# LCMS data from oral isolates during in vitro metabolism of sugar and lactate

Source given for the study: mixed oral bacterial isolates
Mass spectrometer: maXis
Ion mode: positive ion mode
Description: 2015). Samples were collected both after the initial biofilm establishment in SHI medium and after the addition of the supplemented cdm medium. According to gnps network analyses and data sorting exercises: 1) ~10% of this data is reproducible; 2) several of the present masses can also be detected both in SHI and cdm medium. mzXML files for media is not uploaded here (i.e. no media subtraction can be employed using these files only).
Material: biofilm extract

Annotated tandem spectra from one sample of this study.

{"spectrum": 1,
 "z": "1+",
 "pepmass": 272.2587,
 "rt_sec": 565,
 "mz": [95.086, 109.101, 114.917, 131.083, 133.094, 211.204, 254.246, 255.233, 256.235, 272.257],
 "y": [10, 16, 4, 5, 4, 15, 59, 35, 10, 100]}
Ion C16H34NO2+, likely [M+H]+ of C16H33NO2; structure open. Confidence 0.93.
Peak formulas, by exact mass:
95.086 = C7H11+
109.101 = C8H13+
211.204 = C14H27O+
254.246 = C16H32NO+
255.233 = C16H31O2+
272.257 = C16H34NO2+ (precursor)
Structure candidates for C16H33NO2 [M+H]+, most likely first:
Myristoyl Ethanolamide, CCCCCCCCCCCCCC(=O)NCCO: 0.21
something else: 0.79

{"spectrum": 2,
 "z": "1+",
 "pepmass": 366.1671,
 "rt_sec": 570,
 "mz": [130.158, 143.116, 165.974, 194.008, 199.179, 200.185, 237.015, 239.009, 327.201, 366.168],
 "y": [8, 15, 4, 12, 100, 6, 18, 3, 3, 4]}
Ion C18H28N3OS2+, likely [M+H]+ of C18H27N3OS2; structure open. Likely class: Benzothiazoles. Confidence 0.93.
Peak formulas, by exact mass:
130.158 = C8H20N+
143.116 = C7H15N2O+
194.008 = C9H8NS2+
199.179 = C11H23N2O+
237.015 = C10H9N2OS2+
366.168 = C18H28N3OS2+ (precursor)

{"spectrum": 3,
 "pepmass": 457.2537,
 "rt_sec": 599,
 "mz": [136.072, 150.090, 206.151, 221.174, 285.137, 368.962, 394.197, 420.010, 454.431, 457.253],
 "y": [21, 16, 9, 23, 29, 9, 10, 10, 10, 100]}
Not annotated.

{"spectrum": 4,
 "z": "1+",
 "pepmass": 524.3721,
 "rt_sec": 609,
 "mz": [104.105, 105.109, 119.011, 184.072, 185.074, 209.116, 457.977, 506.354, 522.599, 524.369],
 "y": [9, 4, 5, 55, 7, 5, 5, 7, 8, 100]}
Ion formula C26H55NO7P+; adduct and structure open. Likely class: Glycerophospholipids. Confidence 0.97.
Peak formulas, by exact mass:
104.105 = C5H14NO+
184.072 = C5H15NO4P+
209.116 = C12H17O3+
506.354 = C26H53NO6P+
524.369 = C26H55NO7P+ (precursor)

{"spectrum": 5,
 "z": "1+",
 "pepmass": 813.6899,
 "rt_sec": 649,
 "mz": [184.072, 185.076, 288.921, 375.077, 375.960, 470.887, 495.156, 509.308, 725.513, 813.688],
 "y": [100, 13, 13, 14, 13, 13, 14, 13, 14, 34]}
sphingomyelin; SM 42:2;O2; C47H93N2O6P; [M+H]+.
Peak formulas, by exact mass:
184.072 = C5H15NO4P+
813.688 = C47H94N2O6P+ (precursor)

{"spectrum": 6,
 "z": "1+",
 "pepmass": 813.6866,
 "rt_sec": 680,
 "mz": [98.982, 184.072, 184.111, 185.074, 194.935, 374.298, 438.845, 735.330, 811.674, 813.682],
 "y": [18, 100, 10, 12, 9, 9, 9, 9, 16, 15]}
Fragments are those of a sphingomyelin. Mass fits SM 42:2;O2, C47H93N2O6P, as [M+H]+.
Peak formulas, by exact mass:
184.072 = C5H15NO4P+
813.682 = C47H94N2O6P+ (precursor)

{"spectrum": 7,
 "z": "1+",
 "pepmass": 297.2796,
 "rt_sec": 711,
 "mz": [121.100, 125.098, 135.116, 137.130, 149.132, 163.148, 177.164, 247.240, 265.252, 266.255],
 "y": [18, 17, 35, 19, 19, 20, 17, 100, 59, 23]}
Ion formula C19H37O2+; adduct and structure open. Likely class: Fatty Acyls. Confidence 0.97.
Peak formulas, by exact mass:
121.100 = C9H13+
135.116 = C10H15+
149.132 = C11H17+
163.148 = C12H19+
247.240 = C18H31+
265.252 = C18H33O+

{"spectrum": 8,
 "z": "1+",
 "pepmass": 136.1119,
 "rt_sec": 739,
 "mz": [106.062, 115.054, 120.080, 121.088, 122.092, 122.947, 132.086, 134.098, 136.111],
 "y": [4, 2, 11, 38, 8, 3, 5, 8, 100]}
Ion formula C9H14N+; adduct and structure open. Confidence 0.92.
Peak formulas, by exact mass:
120.080 = C8H10N+
136.111 = C9H14N+ (precursor)

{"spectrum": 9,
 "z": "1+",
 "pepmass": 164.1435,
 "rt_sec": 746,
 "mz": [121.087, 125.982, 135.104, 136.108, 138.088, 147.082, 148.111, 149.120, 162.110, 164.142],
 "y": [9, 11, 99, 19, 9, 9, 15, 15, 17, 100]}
Ion C11H18N+, likely [M+H]+ of C11H17N; structure open. Likely class: Pyridines and derivatives. Confidence 0.94.
Peak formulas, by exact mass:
148.111 = C10H14N+

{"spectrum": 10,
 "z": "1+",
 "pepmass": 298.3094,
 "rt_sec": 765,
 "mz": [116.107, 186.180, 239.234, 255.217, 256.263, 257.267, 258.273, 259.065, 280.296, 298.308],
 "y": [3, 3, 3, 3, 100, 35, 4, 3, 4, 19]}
Ion C19H40NO+, likely [M+H]+ of C19H39NO; structure open. Confidence 0.96.
Peak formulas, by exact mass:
256.263 = C16H34NO+
Structure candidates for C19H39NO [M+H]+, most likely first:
Palmitoylisopropylamide, CCCCCCCCCCCCCCCC(=O)NC(C)C: 0.30
Hexadecanoic acid propylamide, CCCCCCCCCCCCCCCC(=O)NCCC: 0.03
something else: 0.67

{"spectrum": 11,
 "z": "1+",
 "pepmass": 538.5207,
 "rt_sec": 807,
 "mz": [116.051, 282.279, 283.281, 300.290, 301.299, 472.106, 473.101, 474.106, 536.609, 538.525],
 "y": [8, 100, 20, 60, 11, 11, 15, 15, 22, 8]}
Ion formula C34H68NO3+; adduct and structure open. Confidence 0.98.
Peak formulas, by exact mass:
282.279 = C18H36NO+
300.290 = C18H38NO2+

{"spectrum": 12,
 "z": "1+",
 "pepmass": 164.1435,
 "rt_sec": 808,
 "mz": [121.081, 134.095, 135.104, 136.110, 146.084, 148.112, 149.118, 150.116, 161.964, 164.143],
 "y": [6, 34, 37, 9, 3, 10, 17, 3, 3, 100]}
Ion C11H18N+, likely [M+H]+ of C11H17N; structure open. Likely class: Pyridines and derivatives. Confidence 0.96.
Peak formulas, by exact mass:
134.095 = C9H12N+
136.110 = C9H14N+
148.112 = C10H14N+
164.143 = C11H18N+ (precursor)

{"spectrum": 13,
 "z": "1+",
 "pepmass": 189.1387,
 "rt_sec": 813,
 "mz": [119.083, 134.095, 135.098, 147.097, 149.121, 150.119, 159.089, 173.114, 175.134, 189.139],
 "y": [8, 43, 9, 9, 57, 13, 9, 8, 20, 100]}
Ion formula C12H17N2+; adduct and structure open. Confidence 0.98.
Peak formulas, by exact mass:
134.095 = C9H12N+
189.139 = C12H17N2+ (precursor)
